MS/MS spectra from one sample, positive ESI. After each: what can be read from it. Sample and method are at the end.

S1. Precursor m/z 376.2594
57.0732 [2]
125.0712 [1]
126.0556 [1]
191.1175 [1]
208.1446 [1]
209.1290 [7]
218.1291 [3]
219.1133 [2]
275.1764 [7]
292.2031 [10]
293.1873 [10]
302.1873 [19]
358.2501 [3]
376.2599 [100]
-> Composition C21H34N3O3+; not identified further. Retention time: 0.7 min.
Peak formulas, by exact mass: m/z 376.2599 C21H34N3O3+ precursor | m/z 358.2501 C21H32N3O2+ (loss of H2O) | m/z 302.1873 C17H24N3O2+ (loss of C4H10O) | m/z 293.1873 C16H25N2O3+ (loss of C5H9N) | m/z 292.2031 C16H26N3O2+ (loss of C5H8O) | m/z 275.1764 C16H23N2O2+ (loss of C5H11NO) | m/z 219.1133 C12H15N2O2+ (loss of C9H19NO) | m/z 218.1291 C12H16N3O+ (loss of C9H18O2) | m/z 209.1290 C11H17N2O2+ (loss of C10H17NO) | m/z 208.1446 C11H18N3O+ (loss of C10H16O2) | m/z 191.1175 C11H15N2O+ (loss of C10H19NO2) | m/z 126.0556 C6H8NO2+ | m/z 125.0712 C6H9N2O+

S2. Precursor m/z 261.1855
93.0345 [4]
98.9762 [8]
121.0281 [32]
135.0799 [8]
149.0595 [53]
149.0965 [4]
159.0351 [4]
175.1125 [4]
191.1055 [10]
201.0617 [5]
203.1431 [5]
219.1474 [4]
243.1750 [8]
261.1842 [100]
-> Composition C17H25O2+; not identified further. Retention time: 1.5 min.
Peak formulas, by exact mass: m/z 261.1842 C17H25O2+ precursor | m/z 243.1750 C17H23O+ (loss of H2O) | m/z 203.1431 C14H19O+ (loss of C3H6O) | m/z 175.1125 C12H15O+ (loss of C5H10O) | m/z 149.0965 C10H13O+ (loss of C7H12O) | m/z 149.0595 C9H9O2+ (loss of C8H16) | m/z 135.0799 C9H11O+ (loss of C8H14O) | m/z 121.0281 C7H5O2+ (loss of C10H20) | m/z 93.0345 C6H5O+ (loss of C11H20O)

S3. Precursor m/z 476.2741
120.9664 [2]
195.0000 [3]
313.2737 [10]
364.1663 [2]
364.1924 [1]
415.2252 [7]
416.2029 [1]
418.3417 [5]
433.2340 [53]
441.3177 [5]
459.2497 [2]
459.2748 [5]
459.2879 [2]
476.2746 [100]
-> Level 3: C21H44NO7P | [M+Na]+ | LPE 16:0 or isomer. The spectrum gives chain length, not branching or attachment site. Retention time: 1.6 min.
Peak formulas, by exact mass: m/z 476.2746 C21H44NNaO7P+ precursor | m/z 433.2340 C19H39NaO7P+ (loss of C2H5N) | m/z 415.2252 C19H37NaO6P+ (loss of C2H7NO) | m/z 313.2737 C19H37O3+ (loss of C2H7NNaO4P)

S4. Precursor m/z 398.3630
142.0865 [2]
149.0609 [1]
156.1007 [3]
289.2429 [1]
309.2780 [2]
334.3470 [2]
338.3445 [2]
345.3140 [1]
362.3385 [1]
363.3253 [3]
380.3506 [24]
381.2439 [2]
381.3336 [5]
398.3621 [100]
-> Composition C24H48NO3+; not identified further. Retention time: 2.4 min.
Peak formulas, by exact mass: m/z 398.3621 C24H48NO3+ precursor | m/z 380.3506 C24H46NO2+ (loss of H2O) | m/z 363.3253 C24H43O2+ (loss of H2O + NH3) | m/z 345.3140 C24H41O+ (loss of 2 H2O + NH3) | m/z 338.3445 C22H44NO+ (loss of C2H4O2) | m/z 334.3470 C23H44N+ (loss of CH2O2 + H2O) | m/z 309.2780 C20H37O2+ (loss of C4H11NO) | m/z 142.0865 C7H12NO2+

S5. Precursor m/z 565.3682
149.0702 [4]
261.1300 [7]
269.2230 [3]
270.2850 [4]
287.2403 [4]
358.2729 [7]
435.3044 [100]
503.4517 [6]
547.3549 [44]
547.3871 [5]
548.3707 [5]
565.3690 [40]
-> Likely formula C31H52N2O5S ([M+H]+, ion C31H53N2O5S+). Class: Fatty Acyls. Retention time: 2.5 min.
Peak formulas, by exact mass: m/z 565.3690 C31H53N2O5S+ precursor | m/z 547.3549 C31H51N2O4S+ (loss of H2O) | m/z 435.3044 C25H43N2O2S+ (loss of C6H10O3) | m/z 358.2729 C23H36NO2+ | m/z 287.2403 C17H35OS+ | m/z 261.1300 C16H21OS+ | m/z 149.0702 C8H9N2O+

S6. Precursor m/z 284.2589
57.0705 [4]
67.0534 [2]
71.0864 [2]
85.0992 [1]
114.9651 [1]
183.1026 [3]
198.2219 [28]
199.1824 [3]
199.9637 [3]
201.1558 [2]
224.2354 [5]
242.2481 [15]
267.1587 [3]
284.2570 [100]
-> Composition C17H34NO2+; not identified further. Retention time: 2.6 min.
Peak formulas, by exact mass: m/z 284.2570 C17H34NO2+ precursor | m/z 242.2481 C15H32NO+ (loss of C2H2O) | m/z 198.2219 C13H28N+ (loss of C4H6O2) | m/z 71.0864 C5H11+ | m/z 67.0534 C5H7+ | m/z 57.0705 C4H9+

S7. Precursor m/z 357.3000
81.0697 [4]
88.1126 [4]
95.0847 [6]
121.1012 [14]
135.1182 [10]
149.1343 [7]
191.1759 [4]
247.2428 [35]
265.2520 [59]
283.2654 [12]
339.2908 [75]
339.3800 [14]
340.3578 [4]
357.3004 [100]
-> Composition C21H41O4+; not identified further. Retention time: 2.8 min.
Peak formulas, by exact mass: m/z 357.3004 C21H41O4+ precursor | m/z 339.2908 C21H39O3+ (loss of H2O) | m/z 283.2654 C18H35O2+ (loss of C3H6O2) | m/z 265.2520 C18H33O+ (loss of C3H8O3) | m/z 247.2428 C18H31+ (loss of C3H10O4) | m/z 121.1012 C9H13+ | m/z 95.0847 C7H11+ | m/z 81.0697 C6H9+

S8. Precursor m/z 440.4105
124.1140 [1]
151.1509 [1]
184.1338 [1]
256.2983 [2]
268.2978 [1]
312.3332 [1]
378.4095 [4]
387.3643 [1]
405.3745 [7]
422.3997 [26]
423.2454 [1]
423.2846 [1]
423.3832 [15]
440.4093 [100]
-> Composition C27H54NO3+; not identified further. Retention time: 3.0 min.
Peak formulas, by exact mass: m/z 440.4093 C27H54NO3+ precursor | m/z 423.3832 C27H51O3+ (loss of NH3) | m/z 422.3997 C27H52NO2+ (loss of H2O) | m/z 405.3745 C27H49O2+ (loss of H2O + NH3) | m/z 378.4095 C26H52N+ (loss of CH2O3)

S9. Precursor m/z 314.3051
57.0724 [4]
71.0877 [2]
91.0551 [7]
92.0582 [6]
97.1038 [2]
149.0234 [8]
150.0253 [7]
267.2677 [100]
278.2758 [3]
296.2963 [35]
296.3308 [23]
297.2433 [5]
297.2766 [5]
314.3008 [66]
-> Likely formula C19H39NO2 ([M+H]+, ion C19H40NO2+). Retention time: 3.1 min.
Peak formulas, by exact mass: m/z 296.2963 C19H38NO+ (loss of H2O) | m/z 267.2677 C18H35O+ (loss of CH5NO) | m/z 91.0551 C7H7+

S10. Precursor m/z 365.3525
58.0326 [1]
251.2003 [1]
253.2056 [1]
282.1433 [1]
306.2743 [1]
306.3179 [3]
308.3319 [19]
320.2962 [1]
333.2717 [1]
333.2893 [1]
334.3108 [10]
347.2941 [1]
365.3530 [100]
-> Composition C23H45N2O+; not identified further. Retention time: 3.4 min.
Peak formulas, by exact mass: m/z 365.3530 C23H45N2O+ precursor | m/z 334.3108 C22H40NO+ (loss of CH5N) | m/z 320.2962 C21H38NO+ (loss of C2H7N) | m/z 308.3319 C21H42N+ (loss of C2H3NO) | m/z 306.3179 C21H40N+ (loss of C2H5NO)

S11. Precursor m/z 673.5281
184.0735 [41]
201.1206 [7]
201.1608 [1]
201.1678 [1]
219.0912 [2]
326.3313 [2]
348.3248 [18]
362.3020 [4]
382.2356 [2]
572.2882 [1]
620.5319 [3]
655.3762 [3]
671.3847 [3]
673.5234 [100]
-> Fragments are those of a sphingomyelin. Mass fits SM 32:2;O2, C37H73N2O6P, as [M+H]+. Only the total of carbons and double bonds is known. Retention time: 4.6 min.
Peak formulas, by exact mass: m/z 673.5234 C37H74N2O6P+ precursor | m/z 382.2356 C17H37NO6P+ | m/z 348.3248 C23H42NO+ | m/z 184.0735 C5H15NO4P+

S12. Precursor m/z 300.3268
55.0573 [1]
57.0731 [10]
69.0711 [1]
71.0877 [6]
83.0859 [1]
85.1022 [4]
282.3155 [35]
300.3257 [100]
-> Likely formula C19H41NO ([M+H]+, ion C19H42NO+). Class: Organonitrogen compounds. Retention time: 5.0 min.
Peak formulas, by exact mass: m/z 300.3257 C19H42NO+ precursor | m/z 282.3155 C19H40N+ (loss of H2O) | m/z 85.1022 C6H13+
Ranked candidates for C19H41NO [M+H]+: N-nonadecylhydroxylamine, CCCCCCCCCCCCCCCCCCCNO (16%) | something else (84%)

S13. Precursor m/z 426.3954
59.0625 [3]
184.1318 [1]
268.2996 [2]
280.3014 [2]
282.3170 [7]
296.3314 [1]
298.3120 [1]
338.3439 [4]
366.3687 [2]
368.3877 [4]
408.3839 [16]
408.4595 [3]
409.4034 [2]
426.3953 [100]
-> Composition C26H52NO3+; not identified further. Retention time: 5.2 min.
Peak formulas, by exact mass: m/z 426.3953 C26H52NO3+ precursor | m/z 408.3839 C26H50NO2+ (loss of H2O) | m/z 368.3877 C24H50NO+ (loss of C2H2O2) | m/z 338.3439 C22H44NO+ (loss of C4H8O2) | m/z 298.3120 C19H40NO+ (loss of C7H12O2) | m/z 296.3314 C20H42N+ (loss of C6H10O3) | m/z 282.3170 C19H40N+ (loss of C7H12O3) | m/z 280.3014 C19H38N+ (loss of C7H14O3) | m/z 268.2996 C18H38N+ (loss of C8H14O3)

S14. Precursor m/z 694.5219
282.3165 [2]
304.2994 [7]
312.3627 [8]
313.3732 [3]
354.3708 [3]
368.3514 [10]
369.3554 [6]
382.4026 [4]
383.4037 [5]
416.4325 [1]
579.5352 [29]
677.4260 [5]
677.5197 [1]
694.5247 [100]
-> [M+Na]+ of HexCer 32:1;O2, C38H73NO8. This ion alone may not settle the call. Retention time: 5.5 min.
Peak formulas, by exact mass: m/z 694.5247 C38H73NNaO8+ precursor | m/z 382.4026 C25H52NO+ | m/z 368.3514 C23H46NO2+ | m/z 312.3627 C21H46N+ | m/z 282.3165 C19H40N+

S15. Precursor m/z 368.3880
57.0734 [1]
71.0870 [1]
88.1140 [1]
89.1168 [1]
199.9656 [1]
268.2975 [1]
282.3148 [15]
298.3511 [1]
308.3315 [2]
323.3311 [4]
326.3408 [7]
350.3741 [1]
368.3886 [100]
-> Composition C24H50NO+; not identified further. Retention time: 5.7 min.
Peak formulas, by exact mass: m/z 368.3886 C24H50NO+ precursor | m/z 326.3408 C21H44NO+ (loss of C3H6) | m/z 323.3311 C22H43O+ (loss of C2H7N) | m/z 308.3315 C21H42N+ (loss of C3H8O) | m/z 282.3148 C19H40N+ (loss of C5H10O)

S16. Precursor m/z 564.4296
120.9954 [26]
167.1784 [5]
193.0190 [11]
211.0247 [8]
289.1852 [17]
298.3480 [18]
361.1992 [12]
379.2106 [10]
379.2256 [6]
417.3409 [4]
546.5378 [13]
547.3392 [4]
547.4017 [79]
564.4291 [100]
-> Composition C30H62NO6S+; not identified further. Retention time: 5.8 min.
Peak formulas, by exact mass: m/z 564.4291 C30H62NO6S+ precursor | m/z 547.4017 C30H59O6S+ (loss of NH3) | m/z 417.3409 C24H49O3S+ (loss of C6H13NO3) | m/z 298.3480 C20H44N+ | m/z 289.1852 C15H29O3S+ | m/z 120.9954 C3H5O3S+

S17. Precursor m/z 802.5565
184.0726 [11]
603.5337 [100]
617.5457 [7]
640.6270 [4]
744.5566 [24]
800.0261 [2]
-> Likely formula C43H80NO10P ([M+H]+, ion C43H81NO10P+). Retention time: 6.0 min.
Peak formulas, by exact mass: m/z 744.5566 C41H79NO8P+ (loss of C2H2O2) | m/z 603.5337 C39H71O4+ (loss of C4H10NO6P) | m/z 184.0726 C5H15NO4P+
Ranked candidates for C43H80NO10P [M+H]+: CCCCCCCCC=CCCCCCCCC(=O)OCC(COP(=O)(O)OCC(N)C(=O)OC)OC(=O)CCCCCCCC=CCCCCCCCC (9%) | CCCCCCCCC=CCCCCCCCC(=O)OCC(COP(=O)(O)OC(C)C(N)C(=O)O)OC(=O)CCCCCCCC=CCCCCCCCC (5%) | CCCCCCCCC=CCCCCCCCC(=O)OCC(COP(=O)(O)OCCNCC(=O)O)OC(=O)CCCCCCCC=CCCCCCCCC (in silico) (3%) | something else (83%)

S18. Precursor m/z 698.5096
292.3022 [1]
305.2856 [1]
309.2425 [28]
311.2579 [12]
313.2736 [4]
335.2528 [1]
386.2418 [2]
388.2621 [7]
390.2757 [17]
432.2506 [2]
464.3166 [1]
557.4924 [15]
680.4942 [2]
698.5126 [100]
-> Likely formula C39H72NO7P ([M+H]+, ion C39H73NO7P+). Class: Glycerophospholipids. Retention time: 6.3 min.
Peak formulas, by exact mass: m/z 698.5126 C39H73NO7P+ precursor | m/z 557.4924 C37H65O3+ (loss of C2H8NO4P) | m/z 432.2506 C21H39NO6P+ | m/z 390.2757 C20H41NO4P+ | m/z 388.2621 C20H39NO4P+ | m/z 313.2736 C19H37O3+ | m/z 311.2579 C19H35O3+ | m/z 309.2425 C19H33O3+ | m/z 292.3022 C20H38N+

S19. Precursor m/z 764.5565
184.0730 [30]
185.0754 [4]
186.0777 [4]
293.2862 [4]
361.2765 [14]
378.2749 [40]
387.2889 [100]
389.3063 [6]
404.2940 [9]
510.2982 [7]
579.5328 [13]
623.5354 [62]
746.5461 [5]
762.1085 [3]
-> Composition C44H79NO7P+; not identified further. Retention time: 7.0 min.
Peak formulas, by exact mass: m/z 746.5461 C44H77NO6P+ (loss of H2O) | m/z 579.5328 C37H71O4+ (loss of C7H8NO3P) | m/z 510.2982 C27H45NO6P+ | m/z 389.3063 C25H41O3+ | m/z 387.2889 C25H39O3+ | m/z 378.2749 C19H41NO4P+ | m/z 184.0730 C5H15NO4P+

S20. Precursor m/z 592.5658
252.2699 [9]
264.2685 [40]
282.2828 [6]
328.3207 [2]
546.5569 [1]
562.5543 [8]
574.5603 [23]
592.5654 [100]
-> Composition C38H74NO3+; not identified further. Retention time: 7.2 min.
Peak formulas, by exact mass: m/z 592.5654 C38H74NO3+ precursor | m/z 574.5603 C38H72NO2+ (loss of H2O) | m/z 562.5543 C37H72NO2+ (loss of CH2O) | m/z 328.3207 C20H42NO2+ | m/z 264.2685 C18H34N+ | m/z 252.2699 C17H34N+

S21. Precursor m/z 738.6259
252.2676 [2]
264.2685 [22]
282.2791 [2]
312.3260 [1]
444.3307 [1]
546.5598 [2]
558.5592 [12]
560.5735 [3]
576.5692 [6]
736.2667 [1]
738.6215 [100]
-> Composition C44H84NO7+; not identified further. Class: Sphingolipids. Retention time: 7.3 min.
Peak formulas, by exact mass: m/z 738.6215 C44H84NO7+ precursor | m/z 576.5692 C38H74NO2+ (loss of C6H10O5) | m/z 560.5735 C38H74NO+ (loss of C6H10O6) | m/z 558.5592 C38H72NO+ (loss of C6H12O6) | m/z 546.5598 C37H72NO+ (loss of C7H12O6) | m/z 282.2791 C18H36NO+ | m/z 264.2685 C18H34N+ | m/z 252.2676 C17H34N+

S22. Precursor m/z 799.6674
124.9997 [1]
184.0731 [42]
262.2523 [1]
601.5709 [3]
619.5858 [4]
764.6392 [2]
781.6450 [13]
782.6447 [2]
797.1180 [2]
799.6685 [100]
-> Level 3: SM 41:2;O2 | C46H91N2O6P | [M+H]+. Sum composition; the individual chains are not resolved. Retention time: 7.4 min.
Peak formulas, by exact mass: m/z 799.6685 C46H92N2O6P+ precursor | m/z 619.5858 C44H75O+ (loss of C2H17N2O5P) | m/z 184.0731 C5H15NO4P+

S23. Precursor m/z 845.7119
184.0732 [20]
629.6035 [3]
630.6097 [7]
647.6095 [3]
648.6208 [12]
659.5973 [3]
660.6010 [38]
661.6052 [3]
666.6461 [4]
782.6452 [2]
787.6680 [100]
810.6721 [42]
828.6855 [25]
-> [M+NH4]+ of HexCer 42:1;O3, C48H93NO9. Retention time: 7.8 min.
Peak formulas, by exact mass: m/z 787.6680 C46H91O9+ (loss of C2H6N2) | m/z 184.0732 C9H12O4+•

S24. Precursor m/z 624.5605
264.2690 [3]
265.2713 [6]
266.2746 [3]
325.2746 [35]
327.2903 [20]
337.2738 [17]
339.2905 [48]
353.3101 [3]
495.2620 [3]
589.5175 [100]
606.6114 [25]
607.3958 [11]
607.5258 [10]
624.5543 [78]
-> Likely formula C38H70O5 ([M+NH4]+, ion C38H74NO5+). Class: Glycerolipids. Retention time: 7.8 min.
Peak formulas, by exact mass: m/z 624.5543 C38H74NO5+ precursor | m/z 589.5175 C38H69O4+ (loss of H2O + NH3) | m/z 339.2905 C21H39O3+ | m/z 337.2738 C21H37O3+ | m/z 327.2903 C20H39O3+ | m/z 325.2746 C20H37O3+

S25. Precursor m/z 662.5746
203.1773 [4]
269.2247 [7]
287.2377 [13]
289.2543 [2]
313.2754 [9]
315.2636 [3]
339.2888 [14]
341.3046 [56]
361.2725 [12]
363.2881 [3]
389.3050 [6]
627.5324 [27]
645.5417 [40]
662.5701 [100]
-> DG 38:4, C41H72O5, [M+NH4]+; diacylglycerol by its class-specific fragments. Sum composition; the individual chains are not resolved. Retention time: 8.0 min.
Peak formulas, by exact mass: m/z 662.5701 C41H76NO5+ precursor | m/z 627.5324 C41H71O4+ (loss of H2O + NH3) | m/z 389.3050 C25H41O3+ | m/z 363.2881 C23H39O3+ | m/z 361.2725 C23H37O3+ | m/z 341.3046 C21H41O3+ | m/z 339.2888 C21H39O3+ | m/z 313.2754 C19H37O3+ | m/z 289.2543 C20H33O+ | m/z 287.2377 C20H31O+

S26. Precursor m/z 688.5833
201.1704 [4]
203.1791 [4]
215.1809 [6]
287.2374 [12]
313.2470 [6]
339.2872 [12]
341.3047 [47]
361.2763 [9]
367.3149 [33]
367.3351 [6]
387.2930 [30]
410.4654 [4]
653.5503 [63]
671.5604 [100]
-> DG 18:0_22:5, C43H74O5, [M+NH4]+; diacylglycerol by its class-specific fragments. Double-bond positions are not determined. Retention time: 8.2 min.
Peak formulas, by exact mass: m/z 671.5604 C43H75O5+ (loss of NH3) | m/z 653.5503 C43H73O4+ (loss of H2O + NH3) | m/z 367.3351 C27H43+ | m/z 341.3047 C21H41O3+ | m/z 287.2374 C20H31O+ | m/z 215.1809 C16H23+ | m/z 203.1791 C15H23+

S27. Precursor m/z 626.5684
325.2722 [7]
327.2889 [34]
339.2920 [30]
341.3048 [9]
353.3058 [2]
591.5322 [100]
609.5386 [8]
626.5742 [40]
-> Composition C38H76NO5+; not identified further. Class: Glycerolipids. Retention time: 8.2 min.
Peak formulas, by exact mass: m/z 626.5742 C38H76NO5+ precursor | m/z 591.5322 C38H71O4+ (loss of H2O + NH3) | m/z 341.3048 C21H41O3+ | m/z 327.2889 C20H39O3+ | m/z 325.2722 C20H37O3+

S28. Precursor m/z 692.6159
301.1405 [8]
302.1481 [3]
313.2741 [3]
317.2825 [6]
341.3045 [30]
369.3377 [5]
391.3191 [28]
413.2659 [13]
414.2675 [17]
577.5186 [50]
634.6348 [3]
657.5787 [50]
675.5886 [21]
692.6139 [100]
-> Head-group and chain ions give diacylglycerol: DG 18:0_22:3, C43H78O5, [M+NH4]+. Double-bond positions are not determined. Retention time: 8.7 min.
Peak formulas, by exact mass: m/z 692.6139 C43H82NO5+ precursor | m/z 657.5787 C43H77O4+ (loss of H2O + NH3) | m/z 577.5186 C37H69O4+ (loss of C6H13NO) | m/z 391.3191 C25H43O3+ | m/z 369.3377 C23H45O3+ | m/z 341.3045 C21H41O3+ | m/z 317.2825 C22H37O+ | m/z 313.2741 C19H37O3+

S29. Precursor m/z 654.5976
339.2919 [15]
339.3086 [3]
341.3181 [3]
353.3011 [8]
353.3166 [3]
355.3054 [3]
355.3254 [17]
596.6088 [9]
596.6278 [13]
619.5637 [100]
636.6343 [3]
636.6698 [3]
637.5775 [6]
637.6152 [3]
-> Likely formula C40H76O5 ([M+NH4]+, ion C40H80NO5+). Class: Glycerolipids. Retention time: 8.7 min.
Peak formulas, by exact mass: m/z 637.5775 C40H77O5+ (loss of NH3) | m/z 619.5637 C40H75O4+ (loss of H2O + NH3) | m/z 355.3254 C25H41N+•

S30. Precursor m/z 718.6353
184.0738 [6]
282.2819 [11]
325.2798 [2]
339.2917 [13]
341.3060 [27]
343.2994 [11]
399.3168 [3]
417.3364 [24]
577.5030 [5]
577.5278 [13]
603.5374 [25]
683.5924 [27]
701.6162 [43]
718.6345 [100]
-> Level 3: DG 42:4 | C45H80O5 | [M+NH4]+. Retention time: 8.8 min.
Peak formulas, by exact mass: m/z 718.6345 C45H84NO5+ precursor | m/z 603.5374 C39H71O4+ (loss of C6H13NO) | m/z 417.3364 C27H45O3+ | m/z 343.2994 C24H39O+ | m/z 341.3060 C21H41O3+ | m/z 339.2917 C21H39O3+

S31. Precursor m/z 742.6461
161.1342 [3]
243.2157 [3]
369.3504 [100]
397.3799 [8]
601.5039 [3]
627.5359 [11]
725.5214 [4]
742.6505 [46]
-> Fragments are those of a cholesteryl ester. Mass fits CE 24:6, C51H80O2, as [M+NH4]+. Double-bond position and branching are not determined. Retention time: 10.7 min.
Peak formulas, by exact mass: m/z 742.6505 C51H84NO2+ precursor | m/z 627.5359 C44H69NO+• | m/z 369.3504 C27H45+

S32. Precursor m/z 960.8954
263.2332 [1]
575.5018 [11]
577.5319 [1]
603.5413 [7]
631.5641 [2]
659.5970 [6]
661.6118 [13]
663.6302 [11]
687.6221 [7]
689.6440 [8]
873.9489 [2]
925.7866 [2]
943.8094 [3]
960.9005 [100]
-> Composition C61H118NO6+; not identified further. Retention time: 11.3 min.
Peak formulas, by exact mass: m/z 960.9005 C61H118NO6+ precursor | m/z 689.6440 C45H85O4+ | m/z 663.6302 C43H83O4+ | m/z 661.6118 C43H81O4+ | m/z 659.5970 C43H79O4+ | m/z 631.5641 C41H75O4+ | m/z 575.5018 C37H67O4+

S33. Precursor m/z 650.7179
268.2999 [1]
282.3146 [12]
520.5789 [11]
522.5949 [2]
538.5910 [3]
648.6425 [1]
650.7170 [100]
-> Composition C44H92NO+; not identified further. Retention time: 12.0 min.
Peak formulas, by exact mass: m/z 650.7170 C44H92NO+ precursor | m/z 538.5910 C36H76NO+ (loss of C8H16) | m/z 522.5949 C36H76N+ (loss of C8H16O) | m/z 520.5789 C36H74N+ (loss of C8H18O) | m/z 282.3146 C19H40N+ | m/z 268.2999 C18H38N+

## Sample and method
Sample origin: Mus musculus
Material: dorsal root ganglia
Time: 24 weeks of age
Strain: C57BL/6
Treatment: high-fat diet plus streptozotocin, diet reversed to control
Study: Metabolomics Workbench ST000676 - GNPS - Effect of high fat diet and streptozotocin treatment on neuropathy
